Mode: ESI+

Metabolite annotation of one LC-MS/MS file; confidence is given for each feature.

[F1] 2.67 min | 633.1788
85.0298 (10), 121.0662 (8), 132.0820 (8), 153.0186 (30, C7H5O4+), 154.0962 (6), 155.0335 (6, C7H7O4+), 166.0837 (7), 191.0721 (8), 213.1688 (7), 229.1455 (8), 286.1383 (7), 305.0862 (11, C12H17O9+), 377.1143 (7), 383.1334 (10), 387.1638 (7), 393.1674 (7), 395.9951 (7), 408.1805 (13), 467.2352 (8), 476.1209 (15), 496.2203 (9), 633.1745 (100, precursor)
Result: [M+Na]+ of C28H34O15: Neohesperidin, COc1ccc(C2CC(=O)c3c(O)cc(OC4OC(CO)C(O)C(O)C4OC4OC(C)C(O)C(O)C4O)cc3O2)cc1O, or an isomer much like it. Another ion of the same compound would help confirm this. (p = 0.93)

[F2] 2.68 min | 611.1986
85.0274 (25, C4H5O2+), 127.0355 (3), 129.0556 (15), 147.0642 (6, C6H11O4+), 153.0172 (17, C7H5O4+), 165.0180 (3), 177.0530 (13), 179.0338 (5, C9H7O4+), 181.0459 (6), 195.0290 (4, C9H7O5+), 245.0479 (3), 263.0530 (4, C13H11O6+), 281.0620 (5), 301.0611 (2), 303.0857 (100, C16H15O6+), 304.0895 (18), 345.0943 (7, C18H17O7+), 369.0998 (4, C13H21O12+), 413.1283 (6, C15H25O13+), 431.1345 (11, C22H23O9+), 449.1283 (4), 465.1386 (5, C22H25O11+)
Result: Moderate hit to Neohesperidin, COc1ccc(C2CC(=O)c3c(O)cc(OC4OC(CO)C(O)C(O)C4OC4OC(C)C(O)C(O)C4O)cc3O2)cc1O; C28H34O15 as [M+H]+. The formula is firmer than the structure. The spectrum does not separate it from 7-[(2-O-alpha-L-Rhamnopyranosyl-beta-D-glucopyranosyl)oxy]-4',5-dihydroxy-3'-methoxyflavanone (COc1cc(C2CC(=O)c3c(O)cc(OC4OC(CO)C(O)C(O)C4OC4OC(C)C(O)C(O)C4O)cc3O2)ccc1O).

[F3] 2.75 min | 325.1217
81.0452 (1), 104.0542 (1), 107.0484 (2, C7H7O+), 115.0208 (1), 128.0528 (15, C6H10NS+), 129.0524 (2), 133.0302 (1), 136.0753 (1, C8H10NO+), 146.0645 (2), 152.0696 (2, C8H10NO2+), 174.0580 (31, C7H12NO2S+), 175.0618 (2), 176.0561 (1), 193.0982 (16, C10H13N2O2+), 194.1013 (2), 208.0418 (2, C10H10NO2S+), 247.1439 (1), 262.0917 (1), 279.1173 (13, C14H19N2O2S+), 280.1204 (3), 308.0969 (2, C15H18NO4S+), 325.1220 (100, precursor)
Result: The ion is C15H21N2O4S+. Likely class: Carboxylic acids and derivatives. (p = 1.00)

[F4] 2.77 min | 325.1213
87.0280 (2), 99.0569 (1), 100.0401 (3, C4H6NO2+), 107.0503 (2), 128.0520 (10, C6H10NS+), 129.0560 (1), 134.0620 (1), 136.0740 (4), 152.0683 (2), 174.0589 (28, C7H12NO2S+), 175.0622 (3), 175.0853 (1, C10H11N2O+), 193.0977 (20, C10H13N2O2+), 194.0968 (2, C14H12N+), 247.1582 (1), 262.0926 (2), 279.1164 (18, C14H19N2O2S+), 280.1220 (2), 281.1079 (3), 308.0932 (3, C15H18NO4S+), 323.1748 (1), 325.1216 (100, precursor)
Result: The ion is C15H21N2O4S+. (p = 1.00)

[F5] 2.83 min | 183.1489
75.0266 (2), 79.0202 (3), 85.0661 (10), 125.0583 (3), 136.0884 (3), 156.1392 (100, C9H18NO+), 157.1451 (11), 161.0985 (7), 164.0718 (3), 165.0689 (2), 183.1483 (90, precursor)
Result: Ion C10H19N2O+, likely [M+H]+ of C10H18N2O; structure open. (p = 0.94)

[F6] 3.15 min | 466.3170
76.0393 (3), 121.1007 (2), 145.1004 (3), 157.1011 (3, C12H13+), 159.1180 (3), 183.1159 (3, C14H15+), 185.1340 (3), 199.1499 (3), 209.1319 (4, C16H17+), 211.1475 (3, C16H19+), 213.1637 (4, C16H21+), 225.1624 (2, C17H21+), 227.1443 (5, C16H19O+), 319.2430 (8, C24H31+), 337.2529 (30, C24H33O+), 338.2546 (5), 412.2852 (100, C26H38NO3+), 413.2885 (24), 414.2925 (4), 430.2964 (29, C26H40NO4+), 431.2993 (9), 448.3063 (5, C26H42NO5+)
Result: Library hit: glycocholic acid; C26H43NO6; [M+H]+; CC(CCC(=O)NCC(=O)O)C1CCC2C3C(O)CC4CC(O)CCC4(C)C3CC(O)C12C.

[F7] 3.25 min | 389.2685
95.0842 (5), 157.1009 (8, C12H13+), 193.1233 (8, C12H17O2+), 195.1375 (5, C12H19O2+), 197.1354 (5), 199.1463 (5), 209.1307 (7), 211.1471 (5, C16H19+), 245.1521 (13, C16H21O2+), 253.1574 (5), 271.1689 (10, C18H23O2+), 285.1853 (5, C19H25O2+), 317.2249 (12, C24H29+), 335.2375 (38, C24H31O+), 336.2399 (7), 353.2470 (100, C24H33O2+), 354.2481 (28), 355.2542 (5), 371.2595 (53, C24H35O3+), 372.2614 (14), 373.2650 (4), 389.2715 (42, precursor)
Result: The ion is C24H37O4+. Likely class: Steroids and steroid derivatives. (p = 1.00)

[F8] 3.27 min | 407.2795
157.1034 (3), 197.1331 (3, C15H17+), 209.1195 (2), 213.1638 (5, C16H21+), 231.1736 (4, C16H23O+), 243.1373 (14), 244.1400 (3), 245.1516 (5), 271.1694 (5), 307.2424 (16, C23H31+), 308.2458 (4), 325.2514 (5, C23H33O+), 335.2366 (17, C24H31O+), 336.2398 (3), 353.2480 (100, C24H33O2+), 354.2513 (29), 355.2533 (2), 371.2583 (41, C24H35O3+), 372.2632 (9), 389.2690 (39, C24H37O4+), 390.2725 (10), 407.2798 (11, precursor)
Result: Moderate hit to 3-alpha-7-beta-12-keto, CC(CCC(=O)O)C1CCC2C3C(O)CC4CC(O)CCC4(C)C3CC(=O)C12C; C24H38O5 as [M+H]+. The formula is firmer than the structure. Alternative with the same formula: 7-Ketodeoxycholic acid (CC(CCC(=O)O)C1CCC2C3C(=O)CC4CC(O)CCC4(C)C3CC(O)C12C).
